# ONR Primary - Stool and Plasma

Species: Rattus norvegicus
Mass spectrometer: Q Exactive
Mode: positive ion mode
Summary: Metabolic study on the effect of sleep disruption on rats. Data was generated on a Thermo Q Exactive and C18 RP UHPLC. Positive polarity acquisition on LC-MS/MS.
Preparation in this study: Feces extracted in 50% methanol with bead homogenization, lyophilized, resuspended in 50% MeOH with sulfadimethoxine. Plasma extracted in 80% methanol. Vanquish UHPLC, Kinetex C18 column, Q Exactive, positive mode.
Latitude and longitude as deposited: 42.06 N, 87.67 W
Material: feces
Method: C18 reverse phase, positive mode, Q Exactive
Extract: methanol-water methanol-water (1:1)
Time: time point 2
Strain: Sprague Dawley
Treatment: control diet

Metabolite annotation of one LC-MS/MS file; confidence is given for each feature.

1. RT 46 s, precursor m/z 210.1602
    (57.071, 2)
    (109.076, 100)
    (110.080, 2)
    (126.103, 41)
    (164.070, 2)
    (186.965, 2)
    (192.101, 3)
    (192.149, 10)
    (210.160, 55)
Likely formula C11H19N3O ([M+H]+, ion C11H20N3O+). Confidence 0.99.
Peaks: 109.076 C6H9N2+ | 126.103 C6H12N3+ (loss of C5H8O) | 192.149 C11H18N3+ (loss of H2O) | 210.160 precursor

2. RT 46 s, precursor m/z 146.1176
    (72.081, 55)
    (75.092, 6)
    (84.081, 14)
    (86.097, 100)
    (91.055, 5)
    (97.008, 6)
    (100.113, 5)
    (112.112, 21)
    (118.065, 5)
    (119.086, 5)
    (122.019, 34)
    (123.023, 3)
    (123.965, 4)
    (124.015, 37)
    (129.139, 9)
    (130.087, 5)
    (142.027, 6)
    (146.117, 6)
Ion formula C7H16NO2+; adduct and structure open. Likely class: Carboxylic acids and derivatives. Confidence 1.00.
Peaks: 72.081 C4H10N+ (loss of C3H6O2) | 84.081 C5H10N+ (loss of C2H6O2) | 86.097 C5H12N+ (loss of C2H4O2) | 100.113 C6H14N+ (loss of CH2O2) | 130.087 C6H12NO2+ (loss of CH4) | 146.117 precursor

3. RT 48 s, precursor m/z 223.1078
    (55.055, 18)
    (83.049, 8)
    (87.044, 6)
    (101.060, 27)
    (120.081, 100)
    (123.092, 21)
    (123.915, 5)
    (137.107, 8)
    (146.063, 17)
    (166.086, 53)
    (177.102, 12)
[M+H]+ of C11H14N2O3. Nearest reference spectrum Glycyl-L-phenylalanine, NCC(=O)NC(Cc1ccccc1)C(=O)O; the fit is partial, so an isomer is as likely. Belongs to Organic acids and derivatives / Carboxylic acids and derivatives.
Peaks: 55.055 C4H7+ | 87.044 C4H7O2+ | 101.060 C5H9O2+ | 120.081 C8H10N+ | 166.086 C9H12NO2+ (loss of C2H3NO) | 177.102 C10H13N2O+ (loss of CH2O2)

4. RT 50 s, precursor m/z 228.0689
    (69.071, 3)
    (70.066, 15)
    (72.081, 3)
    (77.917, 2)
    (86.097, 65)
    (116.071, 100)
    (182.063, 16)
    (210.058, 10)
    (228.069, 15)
Likely formula C10H13NO3S ([M+H]+, ion C10H14NO3S+). Likely class: Carboxylic acids and derivatives. Confidence 0.88.
Peaks: 70.066 C4H8N+ | 116.071 C5H10NO2+ | 182.063 C9H12NOS+ (loss of CH2O2) | 210.058 C10H12NO2S+ (loss of H2O) | 228.069 precursor
Structure candidates for C10H13NO3S [M+H]+, most likely first: O=C(O)C1CCCN1C(=O)C1CC=CS1 (in silico) 0.18 | not listed 0.82

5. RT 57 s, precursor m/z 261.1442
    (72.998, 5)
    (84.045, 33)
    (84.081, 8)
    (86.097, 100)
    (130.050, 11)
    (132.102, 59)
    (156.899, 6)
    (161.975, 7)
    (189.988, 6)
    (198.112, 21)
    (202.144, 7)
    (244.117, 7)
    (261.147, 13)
Level 2: gamma-Glutamylleucine | C11H20N2O5 | [M+H]+ | OC(=O)C(N)CCC(=O)NC(CC(C)C)C(=O)O A positional isomer or stereoisomer could give the same spectrum.
Peaks: 84.045 C4H6NO+ | 86.097 C5H12N+ | 130.050 C5H8NO3+ | 132.102 C6H14NO2+ | 198.112 C10H16NO3+ (loss of CH5NO2) | 261.147 precursor

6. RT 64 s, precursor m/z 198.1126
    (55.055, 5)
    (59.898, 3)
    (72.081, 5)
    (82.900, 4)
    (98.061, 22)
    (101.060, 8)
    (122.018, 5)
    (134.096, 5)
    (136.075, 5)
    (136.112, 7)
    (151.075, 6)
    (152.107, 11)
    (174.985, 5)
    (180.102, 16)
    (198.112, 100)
Ion formula C10H16NO3+; adduct and structure open. Confidence 0.97.
Peaks: 55.055 C4H7+ | 72.081 C4H10N+ | 98.061 C5H8NO+ | 101.060 C5H9O2+ (loss of C5H7NO) | 134.096 C9H12N+ (loss of CH2O2 + H2O) | 136.075 C8H10NO+ (loss of C2H6O2) | 136.112 C9H14N+ (loss of CH2O3) | 151.075 C9H11O2+ (loss of CH5NO) | 152.107 C9H14NO+ (loss of CH2O2) | 180.102 C10H14NO2+ (loss of H2O) | 198.112 precursor
Structure candidates for C10H15NO3 [M+H]+, most likely first: 5-(pent-4-ynoylamino)pentanoic acid, C#CCCC(=O)NCCCCC(=O)O 0.08 | 5-(furan-2-ylmethylamino)pentanoic acid, O=C(O)CCCCNCc1ccco1 0.06 | not listed 0.86

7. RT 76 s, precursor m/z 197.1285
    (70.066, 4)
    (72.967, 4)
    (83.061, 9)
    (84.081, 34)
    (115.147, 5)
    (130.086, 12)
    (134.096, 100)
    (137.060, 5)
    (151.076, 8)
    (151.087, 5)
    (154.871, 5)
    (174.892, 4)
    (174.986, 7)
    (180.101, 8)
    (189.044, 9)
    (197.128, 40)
Ion formula C10H17N2O2+; adduct and structure open. Likely class: Carboxylic acids and derivatives. Confidence 1.00.
Peaks: 70.066 C4H8N+ | 83.061 C4H7N2+ | 84.081 C5H10N+ | 130.086 C6H12NO2+ (loss of C4H5N) | 134.096 C9H12N+ (loss of CH5NO2) | 137.060 C8H9O2+ (loss of C2H8N2) | 151.076 C9H11O2+ (loss of CH6N2) | 151.087 C8H11N2O+ (loss of C2H6O) | 180.101 C10H14NO2+ (loss of NH3) | 197.128 precursor

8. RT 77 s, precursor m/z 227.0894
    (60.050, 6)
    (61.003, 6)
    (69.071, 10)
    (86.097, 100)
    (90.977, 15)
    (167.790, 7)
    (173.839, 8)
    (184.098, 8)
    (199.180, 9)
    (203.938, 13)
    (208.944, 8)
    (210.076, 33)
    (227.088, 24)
Unassigned.

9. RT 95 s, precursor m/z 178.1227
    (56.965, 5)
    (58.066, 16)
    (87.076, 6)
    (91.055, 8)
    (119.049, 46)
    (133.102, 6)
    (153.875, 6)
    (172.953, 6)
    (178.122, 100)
Ion formula C11H16NO+; adduct and structure open. Confidence 1.00.
Peaks: 58.066 C3H8N+ | 91.055 C7H7+ (loss of C4H9NO) | 119.049 C8H7O+ (loss of C3H9N) | 133.102 C10H13+ (loss of CH3NO) | 178.122 precursor
Structure candidates for C11H16NO [M]+, most likely first: (3-formylphenyl)methyl-trimethylazanium, C[N+](C)(C)Cc1cccc(C=O)c1 0.34 | (2-formylphenyl)methyl-trimethylazanium, C[N+](C)(C)Cc1ccccc1C=O 0.27 | trimethyl(phenacyl)azanium, C[N+](C)(C)CC(=O)c1ccccc1 0.16 | (4-formylphenyl)methyl-trimethylazanium, C[N+](C)(C)Cc1ccc(C=O)cc1 0.04 | not listed 0.19

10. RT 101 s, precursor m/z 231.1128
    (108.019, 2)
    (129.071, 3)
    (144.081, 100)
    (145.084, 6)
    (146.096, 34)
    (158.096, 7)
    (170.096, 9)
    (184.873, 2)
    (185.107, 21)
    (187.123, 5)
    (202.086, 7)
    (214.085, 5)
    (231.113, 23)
Likely formula C13H14N2O2 ([M+H]+, ion C13H15N2O2+). Confidence 0.96.
Peaks: 144.081 C10H10N+ (loss of C3H5NO2) | 146.096 C10H12N+ (loss of C3H3NO2) | 158.096 C11H12N+ (loss of C2H3NO2) | 170.096 C12H12N+ (loss of CH3NO2) | 185.107 C12H13N2+ (loss of CH2O2) | 187.123 C12H15N2+ (loss of CO2) | 202.086 C12H12NO2+ (loss of CH3N) | 231.113 precursor

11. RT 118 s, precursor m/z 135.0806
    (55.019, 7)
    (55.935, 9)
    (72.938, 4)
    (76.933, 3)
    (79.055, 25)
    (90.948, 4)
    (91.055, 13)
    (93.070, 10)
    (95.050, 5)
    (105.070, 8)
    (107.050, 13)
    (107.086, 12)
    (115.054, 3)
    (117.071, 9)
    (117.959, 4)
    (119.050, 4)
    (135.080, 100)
Ion formula C9H11O+; adduct and structure open. Confidence 1.00.
Peaks: 55.019 C3H3O+ (loss of C6H8) | 79.055 C6H7+ (loss of C3H4O) | 91.055 C7H7+ (loss of C2H4O) | 93.070 C7H9+ (loss of C2H2O) | 95.050 C6H7O+ (loss of C3H4) | 105.070 C8H9+ (loss of CH2O) | 107.050 C7H7O+ (loss of C2H4) | 107.086 C8H11+ (loss of CO) | 117.071 C9H9+ (loss of H2O) | 119.050 C8H7O+ (loss of CH4) | 135.080 precursor

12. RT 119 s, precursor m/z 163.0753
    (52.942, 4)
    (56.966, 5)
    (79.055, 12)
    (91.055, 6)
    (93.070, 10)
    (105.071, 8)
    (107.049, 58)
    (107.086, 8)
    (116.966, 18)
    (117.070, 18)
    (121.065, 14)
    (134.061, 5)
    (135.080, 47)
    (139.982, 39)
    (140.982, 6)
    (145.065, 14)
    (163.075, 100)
Ion formula C10H11O2+; adduct and structure open. Confidence 1.00.
Peaks: 79.055 C6H7+ (loss of C4H4O2) | 91.055 C7H7+ (loss of C3H4O2) | 93.070 C7H9+ (loss of C3H2O2) | 105.071 C8H9+ (loss of C2H2O2) | 107.049 C7H7O+ (loss of C3H4O) | 107.086 C8H11+ (loss of C2O2) | 117.070 C9H9+ (loss of CH2O2) | 121.065 C8H9O+ (loss of C2H2O) | 135.080 C9H11O+ (loss of CO) | 145.065 C10H9O+ (loss of H2O) | 163.075 precursor

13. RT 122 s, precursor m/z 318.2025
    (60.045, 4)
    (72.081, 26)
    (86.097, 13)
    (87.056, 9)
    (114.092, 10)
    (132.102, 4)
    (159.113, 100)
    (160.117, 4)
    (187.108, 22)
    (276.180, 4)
Likely formula C14H27N3O5 ([M+H]+, ion C14H28N3O5+). Confidence 1.00.
Peaks: 60.045 C2H6NO+ | 72.081 C4H10N+ | 86.097 C5H12N+ | 87.056 C3H7N2O+ | 114.092 C6H12NO+ | 132.102 C6H14NO2+ | 159.113 C7H15N2O2+ | 187.108 C8H15N2O3+
Structure candidates for C14H27N3O5 [M+H]+, most likely first: Ser-Val-Leu, CC(C)CC(NC(=O)C(NC(=O)C(N)CO)C(C)C)C(=O)O 0.15 | Ser-Val-Ile, CCC(C)C(NC(=O)C(NC(=O)C(N)CO)C(C)C)C(=O)O 0.12 | not listed 0.73

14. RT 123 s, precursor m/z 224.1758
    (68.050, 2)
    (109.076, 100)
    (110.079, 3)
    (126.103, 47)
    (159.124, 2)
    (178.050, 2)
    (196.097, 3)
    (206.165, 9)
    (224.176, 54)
Likely formula C12H21N3O ([M+H]+, ion C12H22N3O+). Confidence 0.99.
Peaks: 109.076 C6H9N2+ | 126.103 C6H12N3+ (loss of C6H10O) | 206.165 C12H20N3+ (loss of H2O) | 224.176 precursor

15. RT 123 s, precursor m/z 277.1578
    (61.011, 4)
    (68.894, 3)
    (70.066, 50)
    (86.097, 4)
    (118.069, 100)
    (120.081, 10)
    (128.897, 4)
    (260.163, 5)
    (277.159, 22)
Likely formula C12H24N2O3S ([M+H]+, ion C12H25N2O3S+). Likely class: Carboxylic acids and derivatives. Confidence 0.99.
Peaks: 70.066 C4H8N+ | 86.097 C5H12N+ | 118.069 C5H12NS+ | 120.081 C8H10N+ | 277.159 precursor

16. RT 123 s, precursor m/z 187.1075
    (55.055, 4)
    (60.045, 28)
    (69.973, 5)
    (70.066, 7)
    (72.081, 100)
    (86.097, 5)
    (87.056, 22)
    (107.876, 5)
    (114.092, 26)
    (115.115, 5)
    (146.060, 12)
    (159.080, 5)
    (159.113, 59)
Ion formula C8H15N2O3+; adduct and structure open. Likely class: Carboxylic acids and derivatives. Confidence 1.00.
Peaks: 60.045 C2H6NO+ | 70.066 C4H8N+ | 72.081 C4H10N+ | 86.097 C5H12N+ | 87.056 C3H7N2O+ | 114.092 C6H12NO+ (loss of C2H3NO2) | 159.113 C7H15N2O2+ (loss of CO)
Structure candidates for C8H14N2O3 [M+H]+, most likely first: 3-(hydroxymethyl)-6-propan-2-ylpiperazine-2,5-dione, CC(C)C1NC(=O)C(CO)NC1=O 0.33 | not listed 0.67

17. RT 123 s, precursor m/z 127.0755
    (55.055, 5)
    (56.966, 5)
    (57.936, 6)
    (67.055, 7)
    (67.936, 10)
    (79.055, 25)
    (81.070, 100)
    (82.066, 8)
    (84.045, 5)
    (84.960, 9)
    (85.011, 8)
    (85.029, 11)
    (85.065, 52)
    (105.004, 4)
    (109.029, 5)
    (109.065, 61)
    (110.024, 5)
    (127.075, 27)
Likely formula C7H10O2 ([M+H]+, ion C7H11O2+). Confidence 0.96.
Peaks: 55.055 C4H7+ (loss of C3H4O2) | 67.055 C5H7+ (loss of C2H4O2) | 79.055 C6H7+ (loss of CH4O2) | 81.070 C6H9+ (loss of CH2O2) | 85.029 C4H5O2+ (loss of C3H6) | 85.065 C5H9O+ (loss of C2H2O) | 109.065 C7H9O+ (loss of H2O) | 127.075 precursor

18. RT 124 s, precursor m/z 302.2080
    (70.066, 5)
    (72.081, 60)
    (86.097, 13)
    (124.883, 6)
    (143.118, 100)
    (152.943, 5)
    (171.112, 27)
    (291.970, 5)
Likely formula C14H27N3O4 ([M+H]+, ion C14H28N3O4+). Confidence 0.98.
Peaks: 70.066 C4H8N+ | 72.081 C4H10N+ | 86.097 C5H12N+ | 143.118 C7H15N2O+ | 171.112 C8H15N2O2+
Structure candidates for C14H27N3O4 [M+H]+, most likely first: Ala-Val-Ile, CCC(C)C(NC(=O)C(NC(=O)C(C)N)C(C)C)C(=O)O 0.17 | Ala-Val-Leu, CC(C)CC(NC(=O)C(NC(=O)C(C)N)C(C)C)C(=O)O 0.12 | not listed 0.71

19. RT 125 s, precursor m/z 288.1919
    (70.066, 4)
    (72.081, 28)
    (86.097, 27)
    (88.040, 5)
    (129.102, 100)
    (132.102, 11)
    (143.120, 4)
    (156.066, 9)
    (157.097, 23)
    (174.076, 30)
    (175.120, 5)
Likely formula C13H25N3O4 ([M+H]+, ion C13H26N3O4+). Likely class: Carboxylic acids and derivatives. Confidence 0.97.
Peaks: 70.066 C4H8N+ | 72.081 C4H10N+ | 86.097 C5H12N+ | 88.040 C3H6NO2+ | 129.102 C6H13N2O+ | 132.102 C6H14NO2+ | 156.066 C7H10NO3+ | 157.097 C7H13N2O2+ | 174.076 C7H12NO4+
Structure candidates for C13H25N3O4 [M+H]+, most likely first: Gly-Val-Leu, CC(C)CC(NC(=O)C(NC(=O)CN)C(C)C)C(=O)O 0.32 | Gly-Val-Ile, CCC(C)C(NC(=O)C(NC(=O)CN)C(C)C)C(=O)O 0.07 | not listed 0.61

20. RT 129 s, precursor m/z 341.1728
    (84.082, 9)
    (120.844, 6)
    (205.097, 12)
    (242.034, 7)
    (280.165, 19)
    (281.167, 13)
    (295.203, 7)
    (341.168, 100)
Unknown.
